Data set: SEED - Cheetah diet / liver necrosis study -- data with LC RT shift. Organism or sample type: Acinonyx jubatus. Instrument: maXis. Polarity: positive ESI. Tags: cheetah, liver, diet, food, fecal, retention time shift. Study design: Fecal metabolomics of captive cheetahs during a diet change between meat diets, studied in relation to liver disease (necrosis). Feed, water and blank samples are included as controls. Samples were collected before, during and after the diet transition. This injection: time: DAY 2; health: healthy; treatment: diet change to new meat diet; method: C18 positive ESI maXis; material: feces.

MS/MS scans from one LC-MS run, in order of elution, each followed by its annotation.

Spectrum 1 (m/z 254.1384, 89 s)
105.0691 ... 100 (C8H9+) | 236.1275 ... 39 (C13H18NO3+ (loss of H2O)) | 106.0717 ... 13 | 237.1312 ... 9 | 103.0537 ... 8 (C8H7+) | 176.1058 ... 6 (C11H14NO+ (loss of C2H6O3)) | 218.1177 ... 5 (C13H16NO2+ (loss of 2 H2O)) | 144.0795 ... 5 (C10H10N+)
Annotation: Likely formula C13H19NO4 ([M+H]+, ion C13H20NO4+). Likely class: Benzene and substituted derivatives.

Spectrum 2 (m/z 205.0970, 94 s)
118.0649 ... 100 (C8H8N+ (loss of C3H5NO2)) | 146.0594 ... 68 (C9H8NO+ (loss of C2H5NO)) | 143.0723 ... 44 (C10H9N+•) | 144.0803 ... 37 (C10H10N+ (loss of CH3NO2)) | 132.0800 ... 23 (C9H10N+ (loss of C2H3NO2)) | 142.0643 ... 18 (C10H8N+ (loss of CH5NO2)) | 115.0537 ... 18 (C9H7+ (loss of C2H6N2O2)) | 170.0587 ... 18 (C11H8NO+ (loss of H2O + NH3)) | 159.0915 ... 15 (C10H11N2+ tryptophan immonium) | 130.0651 ... 14 (C9H8N+ indolylmethyl (quinolinium)) | 117.0585 ... 13 | 188.0706 ... 11 (C11H10NO2+ (loss of NH3)) | 91.0534 ... 8 (C7H7+) | 119.0671 ... 7 | 147.0632 ... 4 | 116.0580 ... 4 | 103.0536 ... 3 | 133.0846 ... 3 | 131.0701 ... 3 | 160.0752 ... 2 | 155.0591 ... 2 | 145.0837 ... 2
Annotation: Level 2: Tryptophan | C11H12N2O2 | [M+H]+ | c1[nH]c2ccccc2c1CC(N)C(=O)O

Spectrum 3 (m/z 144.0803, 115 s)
144.0798 ... 100 (precursor) | 115.0538 ... 83 (C9H7+ (loss of CH3N)) | 117.0587 ... 52 | 91.0540 ... 31 (C7H7+ (loss of C3H3N)) | 116.0581 ... 20 | 127.0538 ... 18 (C10H7+ (loss of NH3)) | 142.0643 ... 16 | 128.0506 ... 12 | 103.0538 ... 11 (C8H7+ (loss of C2H3N)) | 118.0635 ... 9 | 90.0460 ... 7 | 89.0386 ... 5 (C7H5+ (loss of C3H5N)) | 129.0570 ... 4 | 126.0471 ... 3 | 104.0543 ... 2 | 77.0380 ... 2 | 102.0454 ... 2 | 92.0569 ... 2
Annotation: Ion formula C10H10N+; adduct and structure open. Likely class: Indoles and derivatives.

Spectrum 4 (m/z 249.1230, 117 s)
144.0802 ... 100 (C10H10N+) | 168.0800 ... 84 (C12H10N+ (loss of CH7NO3)) | 158.0958 ... 69 (C11H12N+ (loss of C2H5NO3)) | 172.0745 ... 53 (C11H10NO+ (loss of C2H7NO2)) | 196.0742 ... 44 (C13H10NO+ (loss of 2 H2O + NH3)) | 214.0848 ... 22 (C13H12NO2+ (loss of H2O + NH3)) | 143.0728 ... 20 (C10H9N+•) | 154.0638 ... 19 (C11H8N+ (loss of C2H9NO3)) | 160.0741 ... 17 (C10H10NO+ (loss of C3H7NO2)) | 169.0791 ... 16 | 232.0968 ... 15 (C13H14NO3+ (loss of NH3)) | 156.0803 ... 13 (C11H10N+ (loss of C2H7NO3)) | 159.0988 ... 12 | 145.0829 ... 12 | 183.0688 ... 12 | 117.0674 ... 10 | 132.0791 ... 9 | 174.0897 ... 9 (C11H12NO+ (loss of C2H5NO2)) | 130.0674 ... 9 | 186.0894 ... 8 | 155.0697 ... 8 | 215.0907 ... 7 | 118.0634 ... 6 | 170.0597 ... 6 (C11H8NO+ (loss of C2H9NO2)) | 157.0884 ... 6 | 167.0704 ... 5 (C9H11O3+ (loss of C4H6N2)) | 116.0735 ... 5 | 142.0676 ... 5 | 171.0992 ... 5
Annotation: Likely formula C13H16N2O3 ([M+H]+, ion C13H17N2O3+).
Candidates for C13H16N2O3 [M+H]+, with the chance of each: 2-amino-3-[2-(2-hydroxyethyl)-1H-indol-3-yl]propanoic acid, NC(Cc1c(CCO)[nH]c2ccccc12)C(=O)O, p=26% | NC(CC12COCC1Nc1ccccc12)C(=O)O, p=6% | NC(CC12CCOC1Nc1ccccc12)C(=O)O, p=4% | NC(CC12OCCC1Nc1ccccc12)C(=O)O, p=4% | not listed, p=60%

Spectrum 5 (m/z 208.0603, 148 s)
162.0551 ... 100 (C9H8NO2+ (loss of CH2O2)) | 144.0435 ... 29 (C9H6NO+ (loss of CH2O2 + H2O)) | 134.0591 ... 21 (C8H8NO+ (loss of C2H2O3)) | 116.0498 ... 19 (C8H6N+ (loss of C2H4O4)) | 163.0581 ... 9 | 107.0480 ... 8 (C7H7O+) | 119.0485 ... 5 (C8H7O+ (loss of C2H3NO3))
Annotation: Likely formula C10H9NO4 ([M+H]+, ion C10H10NO4+).
Candidates for C10H9NO4 [M+H]+, with the chance of each: 2-(7-hydroxy-2-oxo-1,3-dihydroindol-3-yl)acetic acid, O=C(O)CC1C(=O)Nc2c(O)cccc21, p=14% | 2-(6-hydroxy-2-oxo-1,3-dihydroindol-3-yl)acetic acid, O=C(O)CC1C(=O)Nc2cc(O)ccc21, p=5% | 2-(5-hydroxy-2-oxo-1,3-dihydroindol-3-yl)acetic acid, O=C(O)CC1C(=O)Nc2ccc(O)cc21 (in silico), p=3% | not listed, p=78%

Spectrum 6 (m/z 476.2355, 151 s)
219.1339 ... 100 (C9H19N2O4+) | 187.0714 ... 100 (C7H11N2O4+) | 169.0606 ... 70 (C7H9N2O3+) | 159.0755 ... 68 (C6H11N2O3+) | 173.1275 ... 52 (C8H17N2O2+) | 212.1033 ... 45 (C11H16O4+•) | 201.1233 ... 36 (C9H17N2O3+) | 327.1297 ... 35 (C13H19N4O6+) | 132.1000 ... 34 | 141.0654 ... 31 (C6H9N2O2+) | 240.0987 ... 30 | 258.1108 ... 25 (C15H16NO3+) | 131.0811 ... 24 (C5H11N2O2+) | 272.1605 ... 23 | 309.1174 ... 20 (C12H21O9+) | 299.1360 ... 16 (C14H21NO6+•) | 102.0541 ... 14 (C4H8NO2+) | 86.0967 ... 14 (C5H12N+) | 155.1158 ... 13 | 129.0666 ... 12 | 84.0450 ... 12 (C4H6NO+) | 220.1391 ... 11 | 394.2094 ... 10 | 216.0996 ... 10 | 113.0687 ... 9 | 171.0767 ... 9 (C7H11N2O3+) | 329.1831 ... 8 | 174.1323 ... 8 | 183.1110 ... 8 | 198.0898 ... 7 (C13H12NO+) | 258.1461 ... 7 | 188.0746 ... 6 | 328.1355 ... 6 | 217.0898 ... 6 | 310.1181 ... 6 | 282.1035 ... 6 (C7H16N5O7+)
Annotation: Likely formula C19H33N5O9 ([M+H]+, ion C19H34N5O9+).

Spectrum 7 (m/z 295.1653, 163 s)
136.0751 ... 100 (C8H10NO+) | 119.0484 ... 16 (C8H7O+) | 91.0536 ... 14 (C7H7+) | 137.0764 ... 5 | 183.1117 ... 2
Annotation: C15H22N2O4, seen as [M+H]+. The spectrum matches H-Tyr-Leu-OH, CC(C)CC(NC(=O)C(N)Cc1ccc(O)cc1)C(=O)O (MSI level 2). Could also be H-Tyr-Ile-OH (CCC(C)C(NC(=O)C(N)Cc1ccc(O)cc1)C(=O)O).

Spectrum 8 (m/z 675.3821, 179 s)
675.3835 ... 100 (precursor) | 414.2728 ... 88 (C24H36N3O3+) | 169.0971 ... 52 (C8H13N2O2+) | 234.1242 ... 46 (C14H18O3+•) | 262.1194 ... 28 | 415.2727 ... 22 | 268.1628 ... 21 | 246.1794 ... 18 (C11H24N3O3+) | 359.1728 ... 17 | 317.2205 ... 15 (C19H29N2O2+) | 430.2073 ... 15 (C21H28N5O5+) | 240.1711 ... 15 | 147.1121 ... 12 (C6H15N2O2+) | 413.1773 ... 11 (C16H25N6O7+) | 235.1241 ... 10 | 316.1642 ... 10 (C17H22N3O3+) | 129.1011 ... 9 (C6H13N2O+) | 120.0795 ... 8 (C8H10N+) | 561.3326 ... 8 (C23H45N8O8+) | 141.1020 ... 8 (C7H13N2O+) | 529.2760 ... 7 | 342.1477 ... 7 (C23H20NO2+) | 217.0975 ... 7 | 658.3591 ... 6 | 571.3234 ... 5 (C29H43N6O6+) | 175.0844 ... 5 | 263.1222 ... 5 | 170.1031 ... 5 | 348.0728 ... 5 | 269.1675 ... 5 | 314.1508 ... 4 | 501.2792 ... 4 (C25H37N6O5+) | 70.0658 ... 4 (C4H8N+) | 416.2771 ... 4 | 457.2266 ... 3 | 499.2510 ... 3
Annotation: Likely formula C32H50N8O8 ([M+H]+, ion C32H51N8O8+). Likely class: Carboxylic acids and derivatives.
Candidates for C32H50N8O8 [M+H]+, with the chance of each: CC(NC(=O)C1CCCN1C(=O)C(Cc1ccccc1)NC(=O)C(N)CC(N)=O)C(=O)NC(C(=O)NC(CCCCN)C(=O)O)C(C)C (in silico), p=22% | not listed, p=78%

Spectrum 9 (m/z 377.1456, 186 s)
243.0872 ... 100 (C12H11N4O2+) | 377.1454 ... 36 (precursor) | 172.0862 ... 15 (C10H10N3+) | 244.0898 ... 14 | 86.0957 ... 9 | 216.0804 ... 9 | 136.0750 ... 8 | 120.0810 ... 8 | 200.0823 ... 7 | 359.1339 ... 6 (C17H19N4O5+ (loss of H2O)) | 198.0668 ... 5 | 110.0710 ... 4 | 293.1123 ... 3 | 72.0810 ... 3 | 173.0896 ... 3 | 167.0799 ... 2 | 201.0800 ... 2 | 102.0540 ... 2 | 200.1415 ... 2 | 186.1223 ... 2 | 166.0873 ... 2 | 99.0437 ... 2 (C5H7O2+)
Annotation: Tentative: Riboflavin (C17H20N4O6, [M+H]+), Cc1cc2nc3c(=O)[nH]c(=O)nc-3n(CC(O)C(O)C(O)CO)c2cc1C, or a close isomer.

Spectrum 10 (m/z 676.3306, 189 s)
203.1023 ... 100 | 159.0912 ... 90 (C10H11N2+) | 290.1340 ... 31 | 369.1923 ... 23 | 474.2338 ... 21 | 201.1221 ... 17 (C9H17N2O3+) | 130.0650 ... 12 (C9H8N+) | 456.2232 ... 12 | 185.0921 ... 11 (C8H13N2O3+) | 160.0941 ... 11 | 274.1189 ... 10 | 173.1278 ... 10 (C8H17N2O2+) | 204.1055 ... 10 | 676.3277 ... 9 (precursor) | 272.1244 ... 7 | 183.1125 ... 7 (C9H15N2O2+) | 246.1201 ... 7 | 370.1936 ... 7 | 357.1694 ... 6 | 157.0962 ... 6 (C7H13N2O2+) | 387.2017 ... 6 | 476.2137 ... 5 | 429.2144 ... 5 | 288.1331 ... 5 (C15H18N3O3+) | 430.2103 ... 5 | 257.0895 ... 5 | 446.2408 ... 5 | 187.0844 ... 4 | 475.2360 ... 4 | 375.1664 ... 4 | 291.1385 ... 4 | 457.2246 ... 4 | 345.1776 ... 4 | 658.3208 ... 4 | 260.1368 ... 4 | 258.1066 ... 4
Annotation: Likely formula C31H45N7O10 ([M+H]+, ion C31H46N7O10+).
Candidates for C31H45N7O10 [M+H]+, with the chance of each: CC(C)C(N)C(=O)NC(C(=O)NC(Cc1c[nH]c2ccccc12)C(=O)NC(CO)C(=O)N1CCCC1C(=O)NC(CO)C(=O)O)C(C)O (in silico), p=19% | not listed, p=81%

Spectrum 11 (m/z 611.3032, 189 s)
136.0752 ... 100 (C8H10NO+) | 223.1067 ... 58 (C11H15N2O3+) | 143.0815 ... 56 (C6H11N2O2+) | 299.1349 ... 51 | 295.1661 ... 35 (C16H19N6+) | 212.1037 ... 34 (C11H16O4+•) | 281.1263 ... 27 | 251.1032 ... 25 (C13H11N6+) | 115.0863 ... 21 (C5H11N2O+) | 320.1238 ... 21 (C15H18N3O5+) | 230.1126 ... 18 (C9H16N3O4+) | 452.2105 ... 18 (C20H30N5O7+) | 462.1996 ... 18 (C26H28N3O5+) | 157.0605 ... 17 (C6H9N2O3+) | 233.1278 ... 16 (C13H17N2O2+) | 434.2021 ... 15 | 261.1231 ... 14 (C14H17N2O3+) | 391.1603 ... 12 (C18H23N4O6+) | 317.1471 ... 12 | 228.0967 ... 11 (C9H14N3O4+) | 338.1332 ... 10 (C15H20N3O6+) | 175.0703 ... 10 (C6H11N2O4+) | 137.0804 ... 10 | 348.1529 ... 10 | 185.0910 ... 9 (C8H13N2O3+) | 147.0758 ... 9 (C5H11N2O3+) | 480.2054 ... 9 (C21H30N5O8+) | 271.1396 ... 8 (C11H19N4O4+) | 224.1126 ... 8 | 296.1708 ... 8 | 300.1391 ... 7 | 205.0965 ... 7 (C11H13N2O2+) | 86.0967 ... 7 (C5H12N+) | 274.1198 ... 7 | 132.1004 ... 7 | 234.1290 ... 6
Annotation: Likely formula C27H42N6O10 ([M+H]+, ion C27H43N6O10+).
Candidates for C27H42N6O10 [M+H]+, with the chance of each: CC(C)CC(NC(=O)C(Cc1ccc(O)cc1)NC(=O)C(CO)NC(=O)C(CO)NC(=O)C(C)NC(=O)C(C)N)C(=O)O (in silico), p=10% | CCC(C)C(NC(=O)C(Cc1ccc(O)cc1)NC(=O)C(CO)NC(=O)C(CO)NC(=O)C(C)NC(=O)C(C)N)C(=O)O (in silico), p=5% | not listed, p=85%

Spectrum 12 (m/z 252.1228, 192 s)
136.0755 ... 100 (C8H10NO+ tyrosine immonium) | 123.0435 ... 31 (C7H7O2+) | 119.0489 ... 28 (C8H7O+) | 165.0548 ... 24 (C9H9O3+ (loss of C4H9NO)) | 91.0534 ... 17 (C7H7+ benzyl/tropylium) | 147.0440 ... 14 (C9H7O2+) | 137.0805 ... 8 | 182.0803 ... 7 (C9H12NO3+ (loss of C4H6O)) | 118.0654 ... 4 (C8H8N+) | 95.0485 ... 3 (C6H7O+) | 146.0588 ... 3 | 103.0549 ... 3
Annotation: Level 2: Tyr-C4:0 | C13H17NO4 | [M+H]+ | CCCC(=O)NC(Cc1ccc(O)cc1)C(=O)O Stereochemistry is not determined.

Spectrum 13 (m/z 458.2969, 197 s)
228.1342 ... 100 (C10H18N3O3+) | 117.1016 ... 57 (C5H13N2O+) | 211.1075 ... 39 (C10H15N2O3+) | 72.0802 ... 36 (C4H10N+) | 194.0803 ... 32 (C10H12NO3+) | 86.0957 ... 30 (C5H12N+) | 197.1278 ... 23 (C10H17N2O2+) | 196.1447 ... 22 | 214.1559 ... 21 | 341.2189 ... 20 | 231.1700 ... 17 (C11H23N2O3+) | 229.1376 ... 17 | 200.1388 ... 14 (C9H18N3O2+) | 118.0854 ... 11 (C5H12NO2+) | 152.0704 ... 11 (C8H10NO2+) | 224.1410 ... 10 | 169.1334 ... 10 (C9H17N2O+) | 242.1503 ... 10 | 145.0604 ... 8 (C5H9N2O3+) | 183.1109 ... 8 | 101.0698 ... 8 (C4H9N2O+) | 212.1102 ... 7 | 252.0605 ... 7 (C10H10N3O5+) | 120.0820 ... 6 | 342.2158 ... 6 (C20H28N3O2+) | 129.0658 ... 6 (C5H9N2O2+) | 84.0452 ... 6 | 136.0750 ... 6 (C8H10NO+) | 110.0697 ... 5 | 225.1222 ... 4 (C11H17N2O3+) | 185.1643 ... 4 (C10H21N2O+) | 73.0836 ... 4 | 198.1311 ... 4 | 129.1025 ... 4 | 216.0990 ... 4 | 70.0656 ... 4
Annotation: Likely formula C21H39N5O6 ([M+H]+, ion C21H40N5O6+).
Candidates for C21H39N5O6 [M+H]+, with the chance of each: CC(C)CC(NC(=O)C(CCC(N)=O)NC(=O)C(N)C(C)C)C(=O)NC(C(=O)O)C(C)C (in silico), p=11% | CCC(C)C(NC(=O)C(CCC(N)=O)NC(=O)C(N)C(C)C)C(=O)NC(C(=O)O)C(C)C (in silico), p=3% | not listed, p=86%

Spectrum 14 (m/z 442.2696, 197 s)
206.1172 ... 100 (C12H16NO2+) | 442.2699 ... 24 (precursor) | 205.1331 ... 20 (C12H17N2O+) | 277.1913 ... 15 (C16H25N2O2+) | 207.1204 ... 14 | 107.0493 ... 11 (C7H7O+) | 220.1321 ... 7 (C13H18NO2+) | 276.2046 ... 7 | 294.2165 ... 6 (C16H28N3O2+) | 149.0576 ... 5 | 425.2468 ... 4 | 223.1448 ... 4 | 129.1021 ... 3 | 72.0790 ... 3 | 278.1953 ... 2 | 112.1122 ... 2 | 295.2164 ... 2
Annotation: Likely formula C25H35N3O4 ([M+H]+, ion C25H36N3O4+).
Candidates for C25H35N3O4 [M+H]+, with the chance of each: NCCCCN(CCCNC(=O)CCc1ccc(O)cc1)C(=O)CCc1ccc(O)cc1 (in silico), p=11% | O=C(CCc1ccc(O)cc1)NCCCCNCCCNC(=O)CCc1ccc(O)cc1 (in silico), p=5% | not listed, p=84%

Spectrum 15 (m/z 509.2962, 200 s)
187.1440 ... 100 (C9H19N2O2+) | 215.1382 ... 30 (C10H19N2O3+) | 86.0961 ... 24 (C5H12N+) | 188.1469 ... 16 | 295.1649 ... 13 (C15H23N2O4+) | 182.0803 ... 8 (C9H12NO3+) | 101.0698 ... 6 (C4H9N2O+) | 216.1435 ... 5 | 142.1205 ... 5 | 120.0796 ... 5 (C8H10N+) | 136.0763 ... 4 | 102.0542 ... 4 | 130.0638 ... 3 | 328.2220 ... 2 | 129.1009 ... 2 | 199.1804 ... 2 | 169.0971 ... 2
Annotation: Likely formula C25H40N4O7 ([M+H]+, ion C25H41N4O7+).
Candidates for C25H40N4O7 [M+H]+, with the chance of each: CCC(C)C(NC(=O)C(N)C(C)O)C(=O)NC(CC(C)C)C(=O)NC(Cc1ccc(O)cc1)C(=O)O (in silico), p=7% | CC(C)CC(NC(=O)C(CC(C)C)NC(=O)C(N)C(C)O)C(=O)NC(Cc1ccc(O)cc1)C(=O)O (in silico), p=4% | not listed, p=89%

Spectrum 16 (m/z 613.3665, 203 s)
613.3666 ... 100 (precursor) | 175.1187 ... 18 (C6H15N4O2+) | 271.1767 ... 9 | 326.1719 ... 7 (C16H20N7O+) | 187.1441 ... 6 (C9H19N2O2+) | 86.0959 ... 5 (C5H12N+) | 158.0907 ... 5 | 197.1296 ... 4 | 215.1388 ... 4 (C10H19N2O3+) | 569.3422 ... 3 | 372.2236 ... 3 (C16H30N5O5+) | 156.1134 ... 3 (C7H14N3O+) | 393.2500 ... 2 | 225.1230 ... 2 (C11H17N2O3+) | 112.0869 ... 2 (C5H10N3+) | 308.1592 ... 2 | 74.0593 ... 2 (C3H8NO+) | 288.2029 ... 2 (C12H26N5O3+) | 116.0697 ... 2 (C5H10NO2+) | 411.2567 ... 1 | 176.1226 ... 1 | 354.2148 ... 1 | 272.1789 ... 1 | 595.3576 ... 1 | 570.3443 ... 1 | 327.1735 ... 1 | 421.2439 ... 1 (C21H33N4O5+) | 389.2545 ... 1 | 596.3511 ... 1 | 159.0924 ... 1 | 298.1754 ... 1 | 571.3434 ... 1 (C26H47N6O8+ (loss of CH2N2)) | 394.2527 ... 1 | 229.1557 ... 1 | 373.2298 ... 1 | 188.1449 ... 1
Annotation: Likely formula C27H48N8O8 ([M+H]+, ion C27H49N8O8+).

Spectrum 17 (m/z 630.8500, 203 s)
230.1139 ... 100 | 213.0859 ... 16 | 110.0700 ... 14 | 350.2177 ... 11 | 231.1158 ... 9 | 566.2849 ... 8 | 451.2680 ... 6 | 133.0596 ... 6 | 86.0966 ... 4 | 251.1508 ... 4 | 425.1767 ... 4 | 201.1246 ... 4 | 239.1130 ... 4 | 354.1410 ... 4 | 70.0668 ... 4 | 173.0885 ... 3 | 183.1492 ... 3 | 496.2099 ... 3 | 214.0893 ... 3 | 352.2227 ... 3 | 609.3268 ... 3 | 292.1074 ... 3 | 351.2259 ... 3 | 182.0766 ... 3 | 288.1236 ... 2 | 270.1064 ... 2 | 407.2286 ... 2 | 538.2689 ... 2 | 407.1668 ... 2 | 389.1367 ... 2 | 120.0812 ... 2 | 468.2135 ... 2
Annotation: Unassigned.

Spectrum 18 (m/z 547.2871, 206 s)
286.1758 ... 100 (C13H24N3O4+) | 169.0967 ... 68 (C8H13N2O2+) | 234.1232 ... 48 (C12H16N3O2+) | 141.1018 ... 39 (C7H13N2O+) | 120.0805 ... 28 (C8H10N+) | 287.1785 ... 16 | 189.1230 ... 16 (C8H17N2O3+) | 70.0649 ... 14 (C4H8N+) | 217.0965 ... 14 (C12H13N2O2+) | 130.0641 ... 14 (C9H8N+) | 175.0856 ... 13 (C10H11N2O+) | 359.1702 ... 11 (C18H23N4O4+) | 262.1179 ... 7 (C13H16N3O3+) | 170.0998 ... 7 | 235.1255 ... 6 | 433.2403 ... 4 | 300.1330 ... 4 | 268.1644 ... 3 | 172.0753 ... 3 | 443.2292 ... 3 | 227.1165 ... 3 | 245.1299 ... 3 | 176.0881 ... 3 | 218.1004 ... 3 | 263.1194 ... 3 | 129.1007 ... 2 | 116.0696 ... 2 | 297.1204 ... 2 | 190.1260 ... 2 | 121.0827 ... 2 | 187.1098 ... 2
Annotation: Likely formula C26H38N6O7 ([M+H]+, ion C26H39N6O7+).
Candidates for C26H38N6O7 [M+H]+, with the chance of each: CC(NC(=O)C1CCCN1C(=O)C(Cc1ccccc1)NC(=O)C(N)CC(N)=O)C(=O)NC(C(=O)O)C(C)C (in silico), p=23% | not listed, p=77%
